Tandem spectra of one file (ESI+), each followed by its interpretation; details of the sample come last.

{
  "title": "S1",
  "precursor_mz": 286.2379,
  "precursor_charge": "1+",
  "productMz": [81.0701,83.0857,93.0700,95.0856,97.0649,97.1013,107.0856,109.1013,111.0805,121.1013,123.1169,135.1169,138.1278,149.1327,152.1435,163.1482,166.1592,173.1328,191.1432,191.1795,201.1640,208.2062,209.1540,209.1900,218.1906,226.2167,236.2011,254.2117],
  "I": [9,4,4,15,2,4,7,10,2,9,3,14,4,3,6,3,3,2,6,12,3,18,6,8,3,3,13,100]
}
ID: Likely formula C16H31NO3 ([M+H]+, ion C16H32NO3+). Estimated probability 0.99. Elutes at 9.9 min.
Annotated peaks: 81.0701 = C6H9+ | 83.0857 = C6H11+ | 93.0700 = C7H9+ | 95.0856 = C7H11+ | 107.0856 = C8H11+ | 109.1013 = C8H13+ | 121.1013 = C9H13+ | 135.1169 = C10H15+ | 138.1278 = C9H16N+ | 152.1435 = C10H18N+ | 191.1432 = C13H19O+ | 191.1795 = C14H23+ | 208.2062 = C14H26N+ | 209.1540 = C13H21O2+ | 209.1900 = C14H25O+ | 236.2011 = C15H26NO+ | 254.2117 = C15H28NO2+

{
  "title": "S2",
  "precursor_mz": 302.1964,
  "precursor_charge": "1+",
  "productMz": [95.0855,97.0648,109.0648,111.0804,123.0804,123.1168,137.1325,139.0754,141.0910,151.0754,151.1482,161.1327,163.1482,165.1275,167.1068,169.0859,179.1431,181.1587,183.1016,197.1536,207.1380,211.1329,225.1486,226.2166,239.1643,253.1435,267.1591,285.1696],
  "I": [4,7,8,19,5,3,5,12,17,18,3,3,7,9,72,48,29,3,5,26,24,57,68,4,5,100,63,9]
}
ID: Composition C15H28NO5+; not identified further. Estimated probability 1.00. Elutes at 9.9 min.
Annotated peaks: 95.0855 = C7H11+ | 97.0648 = C6H9O+ | 109.0648 = C7H9O+ | 111.0804 = C7H11O+ | 123.0804 = C8H11O+ | 137.1325 = C10H17+ | 139.0754 = C8H11O2+ | 141.0910 = C8H13O2+ | 151.0754 = C9H11O2+ | 163.1482 = C12H19+ | 165.1275 = C11H17O+ | 167.1068 = C10H15O2+ | 169.0859 = C9H13O3+ | 179.1431 = C12H19O+ | 183.1016 = C10H15O3+ | 197.1536 = C12H21O2+ | 207.1380 = C13H19O2+ | 211.1329 = C12H19O3+ | 225.1486 = C13H21O3+ | 239.1643 = C14H23O3+ | 253.1435 = C14H21O4+ | 267.1591 = C15H23O4+ | 285.1696 = C15H25O5+

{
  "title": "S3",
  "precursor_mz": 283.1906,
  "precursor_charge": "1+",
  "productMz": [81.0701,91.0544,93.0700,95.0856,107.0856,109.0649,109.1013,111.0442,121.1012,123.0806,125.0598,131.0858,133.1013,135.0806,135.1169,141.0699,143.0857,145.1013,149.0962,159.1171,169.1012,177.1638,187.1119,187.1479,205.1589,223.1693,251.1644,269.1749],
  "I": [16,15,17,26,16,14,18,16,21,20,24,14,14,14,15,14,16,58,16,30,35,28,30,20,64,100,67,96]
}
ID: Likely formula C16H26O4 ([M+H]+, ion C16H27O4+). Estimated probability 0.95. Elutes at 9.9 min.
Annotated peaks: 81.0701 = C6H9+ | 91.0544 = C7H7+ | 93.0700 = C7H9+ | 95.0856 = C7H11+ | 107.0856 = C8H11+ | 109.0649 = C7H9O+ | 109.1013 = C8H13+ | 111.0442 = C6H7O2+ | 121.1012 = C9H13+ | 123.0806 = C8H11O+ | 125.0598 = C7H9O2+ | 131.0858 = C10H11+ | 133.1013 = C10H13+ | 135.0806 = C9H11O+ | 135.1169 = C10H15+ | 141.0699 = C11H9+ | 143.0857 = C11H11+ | 145.1013 = C11H13+ | 149.0962 = C10H13O+ | 169.1012 = C13H13+ | 177.1638 = C13H21+ | 187.1119 = C13H15O+ | 187.1479 = C14H19+ | 205.1589 = C14H21O+ | 223.1693 = C14H23O2+ | 251.1644 = C15H23O3+ | 269.1749 = C15H25O4+

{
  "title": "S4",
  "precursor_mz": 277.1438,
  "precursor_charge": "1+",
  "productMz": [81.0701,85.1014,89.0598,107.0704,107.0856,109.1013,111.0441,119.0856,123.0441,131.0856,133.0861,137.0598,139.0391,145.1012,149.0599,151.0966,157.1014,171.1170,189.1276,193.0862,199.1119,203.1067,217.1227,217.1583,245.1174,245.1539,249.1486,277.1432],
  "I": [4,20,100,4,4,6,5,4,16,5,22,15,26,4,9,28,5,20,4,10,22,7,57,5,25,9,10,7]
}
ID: Composition C16H21O4+; not identified further. Estimated probability 0.99. Elutes at 9.9 min.
Annotated peaks: 85.1014 = C6H13+ | 109.1013 = C8H13+ | 111.0441 = C6H7O2+ | 123.0441 = C7H7O2+ | 131.0856 = C10H11+ | 137.0598 = C8H9O2+ | 139.0391 = C7H7O3+ | 145.1012 = C11H13+ | 149.0599 = C9H9O2+ | 151.0966 = C6H15O4+ | 157.1014 = C12H13+ | 171.1170 = C13H15+ | 189.1276 = C13H17O+ | 193.0862 = C11H13O3+ | 199.1119 = C14H15O+ | 203.1067 = C13H15O2+ | 217.1227 = C14H17O2+ | 245.1174 = C15H17O3+ | 249.1486 = C15H21O3+ | 277.1432 = C16H21O4+ (precursor)

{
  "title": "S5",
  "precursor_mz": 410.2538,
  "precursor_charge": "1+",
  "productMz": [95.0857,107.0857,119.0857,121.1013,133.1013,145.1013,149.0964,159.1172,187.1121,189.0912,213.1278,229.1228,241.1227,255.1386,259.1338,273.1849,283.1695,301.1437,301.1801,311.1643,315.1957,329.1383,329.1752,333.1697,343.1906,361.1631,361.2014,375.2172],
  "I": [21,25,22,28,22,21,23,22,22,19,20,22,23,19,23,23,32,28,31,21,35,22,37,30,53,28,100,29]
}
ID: Likely formula C22H32O6 ([M+NH4]+, ion C22H36NO6+). Estimated probability 0.97. Elutes at 9.9 min.
Annotated peaks: 95.0857 = C7H11+ | 107.0857 = C8H11+ | 119.0857 = C9H11+ | 121.1013 = C9H13+ | 133.1013 = C10H13+ | 145.1013 = C11H13+ | 149.0964 = C10H13O+ | 159.1172 = C12H15+ | 187.1121 = C13H15O+ | 189.0912 = C12H13O2+ | 213.1278 = C15H17O+ | 273.1849 = C18H25O2+ | 283.1695 = C19H23O2+ | 301.1801 = C19H25O3+ | 311.1643 = C20H23O3+ | 315.1957 = C20H27O3+ | 329.1752 = C20H25O4+ | 333.1697 = C19H25O5+ | 343.1906 = C21H27O4+ | 361.2014 = C21H29O5+ | 375.2172 = C22H31O5+

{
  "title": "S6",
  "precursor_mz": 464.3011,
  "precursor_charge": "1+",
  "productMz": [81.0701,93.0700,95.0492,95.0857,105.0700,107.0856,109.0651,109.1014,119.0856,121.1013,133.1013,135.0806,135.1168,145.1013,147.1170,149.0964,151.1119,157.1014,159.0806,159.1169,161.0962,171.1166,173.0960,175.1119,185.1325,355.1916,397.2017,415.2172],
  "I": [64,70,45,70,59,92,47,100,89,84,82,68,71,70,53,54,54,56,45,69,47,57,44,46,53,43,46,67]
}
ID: Composition C26H42NO6+; not identified further. Estimated probability 1.00. Elutes at 9.9 min.
Annotated peaks: 81.0701 = C6H9+ | 93.0700 = C7H9+ | 95.0492 = C6H7O+ | 95.0857 = C7H11+ | 105.0700 = C8H9+ | 107.0856 = C8H11+ | 109.0651 = C7H9O+ | 109.1014 = C8H13+ | 119.0856 = C9H11+ | 121.1013 = C9H13+ | 133.1013 = C10H13+ | 135.0806 = C9H11O+ | 135.1168 = C10H15+ | 145.1013 = C11H13+ | 147.1170 = C11H15+ | 149.0964 = C10H13O+ | 151.1119 = C10H15O+ | 157.1014 = C12H13+ | 159.0806 = C11H11O+ | 159.1169 = C12H15+ | 161.0962 = C11H13O+ | 171.1166 = C13H15+ | 173.0960 = C12H13O+ | 175.1119 = C12H15O+ | 185.1325 = C14H17+

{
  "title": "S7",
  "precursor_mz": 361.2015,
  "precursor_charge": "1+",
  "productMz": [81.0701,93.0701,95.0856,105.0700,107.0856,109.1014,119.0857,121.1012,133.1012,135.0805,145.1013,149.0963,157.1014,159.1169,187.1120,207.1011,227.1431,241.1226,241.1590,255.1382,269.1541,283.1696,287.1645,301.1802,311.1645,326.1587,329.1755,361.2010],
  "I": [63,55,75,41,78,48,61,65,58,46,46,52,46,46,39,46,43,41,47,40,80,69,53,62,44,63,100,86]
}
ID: Composition C21H29O5+; not identified further. Estimated probability 1.00. Possibly an in-source product of S5. Elutes at 9.9 min.
Annotated peaks: 81.0701 = C6H9+ | 93.0701 = C7H9+ | 95.0856 = C7H11+ | 105.0700 = C8H9+ | 107.0856 = C8H11+ | 109.1014 = C8H13+ | 119.0857 = C9H11+ | 121.1012 = C9H13+ | 133.1012 = C10H13+ | 135.0805 = C9H11O+ | 145.1013 = C11H13+ | 149.0963 = C10H13O+ | 157.1014 = C12H13+ | 159.1169 = C12H15+ | 187.1120 = C13H15O+ | 207.1011 = C12H15O3+ | 227.1431 = C16H19O+ | 241.1226 = C16H17O2+ | 241.1590 = C17H21O+ | 255.1382 = C17H19O2+ | 269.1541 = C18H21O2+ | 283.1696 = C19H23O2+ | 287.1645 = C18H23O3+ | 301.1802 = C19H25O3+ | 311.1645 = C20H23O3+ | 329.1755 = C20H25O4+ | 361.2010 = C21H29O5+ (precursor)

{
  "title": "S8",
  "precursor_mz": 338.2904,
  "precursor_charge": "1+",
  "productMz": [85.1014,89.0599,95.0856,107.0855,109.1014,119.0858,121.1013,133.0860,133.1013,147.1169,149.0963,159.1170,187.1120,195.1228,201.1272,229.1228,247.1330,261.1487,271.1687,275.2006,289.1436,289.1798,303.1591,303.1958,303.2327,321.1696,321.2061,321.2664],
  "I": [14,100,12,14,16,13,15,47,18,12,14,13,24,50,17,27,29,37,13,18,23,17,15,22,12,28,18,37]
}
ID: Likely formula C17H36O5 ([M+NH4]+, ion C17H40NO5+). Class: Organooxygen compounds. Estimated probability 0.99. Elutes at 9.9 min.
Annotated peaks: 85.1014 = C6H13+ | 95.0856 = C7H11+ | 107.0855 = C8H11+ | 109.1014 = C8H13+ | 119.0858 = C9H11+ | 121.1013 = C9H13+ | 133.1013 = C10H13+ | 147.1169 = C11H15+ | 149.0963 = C10H13O+ | 159.1170 = C12H15+ | 195.1228 = C8H19O5+
Chance of each structure for C17H36O5 [M+NH4]+: 2-[2-[2-(2-nonoxyethoxy)ethoxy]ethoxy]ethanol, CCCCCCCCCOCCOCCOCCOCCO, p=0.18 | something else, p=0.82

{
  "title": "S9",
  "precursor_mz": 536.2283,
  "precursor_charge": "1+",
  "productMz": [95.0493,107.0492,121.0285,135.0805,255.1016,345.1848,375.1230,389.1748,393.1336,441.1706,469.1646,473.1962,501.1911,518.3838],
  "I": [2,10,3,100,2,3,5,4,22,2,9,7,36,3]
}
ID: Likely formula C30H30O8 ([M+NH4]+, ion C30H34NO8+). Class: Benzene and substituted derivatives. Estimated probability 0.93. Elutes at 9.9 min.
Annotated peaks: 107.0492 = C7H7O+ | 135.0805 = C9H11O+ | 375.1230 = C23H19O5+ | 393.1336 = C23H21O6+ | 469.1646 = C29H25O6+ | 473.1962 = C29H29O6+ | 501.1911 = C30H29O7+

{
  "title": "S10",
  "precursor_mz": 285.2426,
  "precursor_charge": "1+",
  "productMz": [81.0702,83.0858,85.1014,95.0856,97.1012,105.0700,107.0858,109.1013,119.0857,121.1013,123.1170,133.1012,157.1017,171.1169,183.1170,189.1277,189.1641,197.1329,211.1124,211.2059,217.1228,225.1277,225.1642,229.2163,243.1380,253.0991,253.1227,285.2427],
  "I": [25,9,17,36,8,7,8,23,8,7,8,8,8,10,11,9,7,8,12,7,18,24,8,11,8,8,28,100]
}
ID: Composition C17H33O3+; not identified further. Estimated probability 1.00. Elutes at 9.9 min.
Annotated peaks: 81.0702 = C6H9+ | 83.0858 = C6H11+ | 85.1014 = C6H13+ | 95.0856 = C7H11+ | 97.1012 = C7H13+ | 105.0700 = C8H9+ | 107.0858 = C8H11+ | 109.1013 = C8H13+ | 119.0857 = C9H11+ | 121.1013 = C9H13+ | 123.1170 = C9H15+ | 133.1012 = C10H13+ | 189.1641 = C14H21+ | 211.2059 = C14H27O+ | 229.2163 = C14H29O2+ | 285.2427 = C17H33O3+ (precursor)

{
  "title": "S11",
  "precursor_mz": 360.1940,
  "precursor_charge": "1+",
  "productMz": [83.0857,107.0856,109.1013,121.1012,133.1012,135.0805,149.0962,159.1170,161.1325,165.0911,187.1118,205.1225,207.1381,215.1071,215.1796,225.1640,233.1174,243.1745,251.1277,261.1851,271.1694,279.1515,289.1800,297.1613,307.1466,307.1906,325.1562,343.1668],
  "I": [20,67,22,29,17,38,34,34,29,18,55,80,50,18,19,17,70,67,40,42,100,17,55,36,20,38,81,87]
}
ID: Composition C18H31ClNO4+; not identified further. Estimated probability 0.91. Elutes at 10.0 min.
Annotated peaks: 83.0857 = C6H11+ | 107.0856 = C8H11+ | 109.1013 = C8H13+ | 121.1012 = C9H13+ | 133.1012 = C10H13+ | 135.0805 = C9H11O+ | 149.0962 = C10H13O+ | 159.1170 = C12H15+ | 161.1325 = C12H17+ | 165.0911 = C10H13O2+ | 187.1118 = C13H15O+ | 207.1381 = C13H19O2+ | 215.1796 = C16H23+ | 225.1640 = C17H21+ | 243.1745 = C17H23O+ | 261.1851 = C17H25O2+ | 279.1515 = C17H24ClO+ | 297.1613 = C17H26ClO2+ | 307.1466 = C18H24ClO2+ | 325.1562 = C18H26ClO3+ | 343.1668 = C18H28ClO4+

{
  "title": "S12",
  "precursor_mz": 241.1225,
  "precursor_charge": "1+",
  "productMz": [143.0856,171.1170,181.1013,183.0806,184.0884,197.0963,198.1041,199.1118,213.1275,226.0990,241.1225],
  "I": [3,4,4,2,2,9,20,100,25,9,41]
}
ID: Composition C16H17O2+; not identified further. Estimated probability 1.00. Elutes at 10.0 min.
Annotated peaks: 197.0963 = C14H13O+ | 198.1041 = C14H14O+• | 199.1118 = C14H15O+ | 213.1275 = C15H17O+ | 241.1225 = C16H17O2+ (precursor)

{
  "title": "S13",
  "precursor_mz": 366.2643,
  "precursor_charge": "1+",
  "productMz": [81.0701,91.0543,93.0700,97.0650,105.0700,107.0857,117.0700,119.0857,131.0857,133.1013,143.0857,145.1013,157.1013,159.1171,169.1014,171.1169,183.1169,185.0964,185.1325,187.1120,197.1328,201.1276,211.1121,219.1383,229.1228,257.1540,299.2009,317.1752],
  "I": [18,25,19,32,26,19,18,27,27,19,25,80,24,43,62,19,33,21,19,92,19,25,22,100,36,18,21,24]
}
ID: Likely formula C21H32O4 ([M+NH4]+, ion C21H36NO4+). Estimated probability 0.96. Elutes at 10.0 min.
Annotated peaks: 81.0701 = C6H9+ | 91.0543 = C7H7+ | 93.0700 = C7H9+ | 97.0650 = C6H9O+ | 105.0700 = C8H9+ | 107.0857 = C8H11+ | 117.0700 = C9H9+ | 119.0857 = C9H11+ | 131.0857 = C10H11+ | 133.1013 = C10H13+ | 143.0857 = C11H11+ | 145.1013 = C11H13+ | 157.1013 = C12H13+ | 159.1171 = C12H15+ | 169.1014 = C13H13+ | 171.1169 = C13H15+ | 183.1169 = C14H15+ | 185.0964 = C13H13O+ | 185.1325 = C14H17+ | 187.1120 = C13H15O+ | 197.1328 = C15H17+ | 201.1276 = C14H17O+ | 219.1383 = C14H19O2+ | 299.2009 = C20H27O2+

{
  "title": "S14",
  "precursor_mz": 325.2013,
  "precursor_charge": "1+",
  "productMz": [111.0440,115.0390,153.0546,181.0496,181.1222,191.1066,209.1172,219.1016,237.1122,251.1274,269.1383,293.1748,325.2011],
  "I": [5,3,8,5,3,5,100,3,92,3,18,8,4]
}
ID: Tentative composition C18H29O5+. Estimated probability 0.84. Elutes at 10.0 min.
Annotated peaks: 111.0440 = C6H7O2+ | 153.0546 = C8H9O3+ | 181.0496 = C9H9O4+ | 191.1066 = C12H15O2+ | 209.1172 = C12H17O3+ | 237.1122 = C13H17O4+ | 269.1383 = C14H21O5+ | 293.1748 = C17H25O4+ | 325.2011 = C18H29O5+ (precursor)

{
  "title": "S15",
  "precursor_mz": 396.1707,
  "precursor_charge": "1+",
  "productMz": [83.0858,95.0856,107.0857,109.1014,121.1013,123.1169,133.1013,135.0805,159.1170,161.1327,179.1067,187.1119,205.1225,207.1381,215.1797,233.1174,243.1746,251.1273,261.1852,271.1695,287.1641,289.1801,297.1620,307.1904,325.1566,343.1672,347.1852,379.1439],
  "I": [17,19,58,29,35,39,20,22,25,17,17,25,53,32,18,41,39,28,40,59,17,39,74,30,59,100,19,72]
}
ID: Composition C18H32Cl2NO4+; not identified further. Estimated probability 0.91. Elutes at 10.1 min.
Annotated peaks: 83.0858 = C6H11+ | 95.0856 = C7H11+ | 107.0857 = C8H11+ | 109.1014 = C8H13+ | 121.1013 = C9H13+ | 123.1169 = C9H15+ | 133.1013 = C10H13+ | 135.0805 = C9H11O+ | 159.1170 = C12H15+ | 161.1327 = C12H17+ | 179.1067 = C11H15O2+ | 187.1119 = C13H15O+ | 205.1225 = C13H17O2+ | 207.1381 = C13H19O2+ | 215.1797 = C16H23+ | 243.1746 = C17H23O+ | 261.1852 = C17H25O2+ | 297.1620 = C17H26ClO2+ | 379.1439 = C18H29Cl2O4+

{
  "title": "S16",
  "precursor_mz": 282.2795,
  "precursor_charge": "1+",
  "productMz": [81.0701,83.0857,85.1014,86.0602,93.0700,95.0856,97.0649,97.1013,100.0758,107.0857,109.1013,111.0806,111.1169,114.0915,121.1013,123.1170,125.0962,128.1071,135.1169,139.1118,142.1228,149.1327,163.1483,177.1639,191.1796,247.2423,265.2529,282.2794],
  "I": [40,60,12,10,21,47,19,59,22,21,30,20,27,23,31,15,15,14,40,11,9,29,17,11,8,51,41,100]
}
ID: Composition C18H36NO+; not identified further. Class: Fatty Acyls. Estimated probability 1.00. Elutes at 10.1 min.
Annotated peaks: 81.0701 = C6H9+ | 83.0857 = C6H11+ | 85.1014 = C6H13+ | 86.0602 = C4H8NO+ | 93.0700 = C7H9+ | 95.0856 = C7H11+ | 97.0649 = C6H9O+ | 97.1013 = C7H13+ | 100.0758 = C5H10NO+ | 107.0857 = C8H11+ | 109.1013 = C8H13+ | 111.0806 = C7H11O+ | 111.1169 = C8H15+ | 114.0915 = C6H12NO+ | 121.1013 = C9H13+ | 123.1170 = C9H15+ | 125.0962 = C8H13O+ | 128.1071 = C7H14NO+ | 135.1169 = C10H15+ | 139.1118 = C9H15O+ | 142.1228 = C8H16NO+ | 149.1327 = C11H17+ | 247.2423 = C18H31+ | 265.2529 = C18H33O+ | 282.2794 = C18H36NO+ (precursor)

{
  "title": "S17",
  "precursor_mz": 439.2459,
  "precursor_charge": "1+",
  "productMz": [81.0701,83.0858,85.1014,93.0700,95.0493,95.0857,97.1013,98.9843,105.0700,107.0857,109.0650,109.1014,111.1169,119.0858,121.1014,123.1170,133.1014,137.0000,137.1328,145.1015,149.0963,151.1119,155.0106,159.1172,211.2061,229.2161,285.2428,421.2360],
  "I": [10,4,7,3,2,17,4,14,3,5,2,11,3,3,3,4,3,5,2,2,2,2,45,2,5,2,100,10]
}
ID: Composition C20H40O8P+; not identified further. Class: Glycerophospholipids. Estimated probability 0.97. Elutes at 10.1 min.
Annotated peaks: 81.0701 = C6H9+ | 83.0858 = C6H11+ | 85.1014 = C6H13+ | 95.0857 = C7H11+ | 97.1013 = C7H13+ | 98.9843 = H4O4P+ | 107.0857 = C8H11+ | 109.1014 = C8H13+ | 123.1170 = C9H15+ | 137.0000 = C3H6O4P+ | 155.0106 = C3H8O5P+ | 211.2061 = C14H27O+ | 285.2428 = C17H33O3+ | 421.2360 = C20H38O7P+

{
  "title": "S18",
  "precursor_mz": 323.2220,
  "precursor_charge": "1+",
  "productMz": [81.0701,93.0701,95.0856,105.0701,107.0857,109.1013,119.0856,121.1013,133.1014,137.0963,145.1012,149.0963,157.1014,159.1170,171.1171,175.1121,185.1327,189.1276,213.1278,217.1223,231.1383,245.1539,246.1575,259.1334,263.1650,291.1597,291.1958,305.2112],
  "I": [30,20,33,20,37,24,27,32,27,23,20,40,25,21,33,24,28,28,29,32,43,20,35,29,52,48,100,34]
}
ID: Composition C19H31O4+; not identified further. Estimated probability 0.94. Elutes at 10.1 min.
Annotated peaks: 81.0701 = C6H9+ | 93.0701 = C7H9+ | 95.0856 = C7H11+ | 105.0701 = C8H9+ | 107.0857 = C8H11+ | 109.1013 = C8H13+ | 119.0856 = C9H11+ | 121.1013 = C9H13+ | 133.1014 = C10H13+ | 137.0963 = C9H13O+ | 145.1012 = C11H13+ | 149.0963 = C10H13O+ | 157.1014 = C12H13+ | 159.1170 = C12H15+ | 171.1171 = C13H15+ | 175.1121 = C12H15O+ | 189.1276 = C13H17O+ | 245.1539 = C16H21O2+ | 263.1650 = C16H23O3+ | 291.1958 = C18H27O3+ | 305.2112 = C19H29O3+
Chance of each structure for C19H30O4 [M+H]+: CC12CCC(O)CC1=CC(O)C1C2CCC2(C)C(O)C(O)CC12, p=0.15 | something else, p=0.85

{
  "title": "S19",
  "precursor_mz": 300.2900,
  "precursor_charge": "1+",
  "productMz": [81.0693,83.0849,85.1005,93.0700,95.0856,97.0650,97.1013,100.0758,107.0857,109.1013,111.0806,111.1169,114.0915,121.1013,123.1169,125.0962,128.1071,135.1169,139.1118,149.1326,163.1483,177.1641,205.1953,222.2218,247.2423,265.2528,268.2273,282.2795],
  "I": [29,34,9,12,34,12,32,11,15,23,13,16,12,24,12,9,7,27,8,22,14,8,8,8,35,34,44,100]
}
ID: Composition C18H38NO2+; not identified further. Estimated probability 0.99. Elutes at 10.1 min.
Annotated peaks: 81.0693 = C6H9+ | 83.0849 = C6H11+ | 85.1005 = C6H13+ | 93.0700 = C7H9+ | 95.0856 = C7H11+ | 97.0650 = C6H9O+ | 97.1013 = C7H13+ | 100.0758 = C5H10NO+ | 107.0857 = C8H11+ | 109.1013 = C8H13+ | 111.0806 = C7H11O+ | 111.1169 = C8H15+ | 114.0915 = C6H12NO+ | 121.1013 = C9H13+ | 123.1169 = C9H15+ | 125.0962 = C8H13O+ | 128.1071 = C7H14NO+ | 135.1169 = C10H15+ | 139.1118 = C9H15O+ | 149.1326 = C11H17+ | 163.1483 = C12H19+ | 205.1953 = C15H25+ | 222.2218 = C15H28N+ | 247.2423 = C18H31+ | 265.2528 = C18H33O+ | 282.2795 = C18H36NO+
Chance of each structure for C18H37NO2 [M+H]+: 12-hydroxyoctadecanamide, CCCCCCC(O)CCCCCCCCCCC(N)=O, p=0.08 | 10-hydroxyoctadecanamide, CCCCCCCCC(O)CCCCCCCCC(N)=O, p=0.05 | 11-hydroxyoctadecanamide, CCCCCCCC(O)CCCCCCCCCC(N)=O, p=0.04 | 9-hydroxyoctadecanamide, CCCCCCCCCC(O)CCCCCCCC(N)=O, p=0.04 | something else, p=0.79

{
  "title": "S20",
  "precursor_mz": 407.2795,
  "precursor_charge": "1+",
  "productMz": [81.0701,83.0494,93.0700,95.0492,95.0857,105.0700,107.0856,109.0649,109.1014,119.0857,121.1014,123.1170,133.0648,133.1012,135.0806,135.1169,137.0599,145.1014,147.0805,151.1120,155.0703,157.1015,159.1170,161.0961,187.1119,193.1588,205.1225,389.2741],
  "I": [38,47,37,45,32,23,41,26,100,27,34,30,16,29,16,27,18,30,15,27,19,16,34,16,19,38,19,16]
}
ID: Composition C24H39O5+; not identified further. Estimated probability 1.00. Elutes at 10.1 min.
Annotated peaks: 81.0701 = C6H9+ | 83.0494 = C5H7O+ | 93.0700 = C7H9+ | 95.0492 = C6H7O+ | 95.0857 = C7H11+ | 105.0700 = C8H9+ | 107.0856 = C8H11+ | 109.0649 = C7H9O+ | 109.1014 = C8H13+ | 119.0857 = C9H11+ | 121.1014 = C9H13+ | 123.1170 = C9H15+ | 133.0648 = C9H9O+ | 133.1012 = C10H13+ | 135.0806 = C9H11O+ | 135.1169 = C10H15+ | 137.0599 = C8H9O2+ | 145.1014 = C11H13+ | 147.0805 = C10H11O+ | 151.1120 = C10H15O+ | 155.0703 = C8H11O3+ | 157.1015 = C12H13+ | 159.1170 = C12H15+ | 161.0961 = C11H13O+ | 187.1119 = C13H15O+ | 193.1588 = C13H21O+ | 205.1225 = C13H17O2+

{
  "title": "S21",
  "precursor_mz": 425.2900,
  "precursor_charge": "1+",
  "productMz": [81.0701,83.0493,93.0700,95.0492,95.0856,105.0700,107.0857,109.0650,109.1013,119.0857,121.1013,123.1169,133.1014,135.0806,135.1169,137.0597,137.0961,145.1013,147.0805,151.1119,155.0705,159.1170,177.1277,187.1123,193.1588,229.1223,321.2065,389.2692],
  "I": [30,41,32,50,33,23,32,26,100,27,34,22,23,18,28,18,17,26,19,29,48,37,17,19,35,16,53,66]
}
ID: Composition C24H41O6+; not identified further. Estimated probability 1.00. Elutes at 10.1 min.
Annotated peaks: 81.0701 = C6H9+ | 83.0493 = C5H7O+ | 93.0700 = C7H9+ | 95.0492 = C6H7O+ | 95.0856 = C7H11+ | 105.0700 = C8H9+ | 107.0857 = C8H11+ | 109.0650 = C7H9O+ | 109.1013 = C8H13+ | 119.0857 = C9H11+ | 121.1013 = C9H13+ | 123.1169 = C9H15+ | 133.1014 = C10H13+ | 135.0806 = C9H11O+ | 135.1169 = C10H15+ | 137.0597 = C8H9O2+ | 137.0961 = C9H13O+ | 145.1013 = C11H13+ | 147.0805 = C10H11O+ | 151.1119 = C10H15O+ | 155.0705 = C8H11O3+ | 159.1170 = C12H15+ | 177.1277 = C12H17O+ | 187.1123 = C13H15O+ | 193.1588 = C13H21O+ | 229.1223 = C15H17O2+ | 321.2065 = C19H29O4+ | 389.2692 = C24H37O4+

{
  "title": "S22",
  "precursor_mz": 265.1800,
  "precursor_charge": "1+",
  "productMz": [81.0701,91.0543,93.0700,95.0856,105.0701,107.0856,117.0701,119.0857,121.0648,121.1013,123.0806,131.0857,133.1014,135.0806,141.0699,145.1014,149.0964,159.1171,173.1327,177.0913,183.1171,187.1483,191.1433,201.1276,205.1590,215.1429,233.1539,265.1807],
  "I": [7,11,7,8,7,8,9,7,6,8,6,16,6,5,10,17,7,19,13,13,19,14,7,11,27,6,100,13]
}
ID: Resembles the [M+H-2H2O]+ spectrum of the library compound (COC(=O)C1=CC(O)C23OC1CC2(C)CCC(C(C)C)O3, m/z 261.1485); the precursor differs by +H4. 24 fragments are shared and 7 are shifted. Ion formula C16H25O3+. The scaffold is a hypothesis. Elutes at 10.1 min.
Annotated peaks: 81.0701 = C6H9+ | 91.0543 = C7H7+ | 93.0700 = C7H9+ | 95.0856 = C7H11+ | 105.0701 = C8H9+ | 107.0856 = C8H11+ | 117.0701 = C9H9+ | 119.0857 = C9H11+ | 121.0648 = C8H9O+ | 121.1013 = C9H13+ | 123.0806 = C8H11O+ | 131.0857 = C10H11+ | 133.1014 = C10H13+ | 145.1014 = C11H13+ | 149.0964 = C10H13O+ | 159.1171 = C12H15+ | 173.1327 = C13H17+ | 177.0913 = C11H13O2+ | 183.1171 = C14H15+ | 187.1483 = C14H19+ | 201.1276 = C14H17O+ | 205.1590 = C14H21O+ | 215.1429 = C15H19O+ | 233.1539 = C15H21O2+ | 265.1807 = C16H25O3+ (precursor)

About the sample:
Source given for the study: Ocean Environmental Samples
Acquired on: Q Exactive
Method: Q Exactive
Title: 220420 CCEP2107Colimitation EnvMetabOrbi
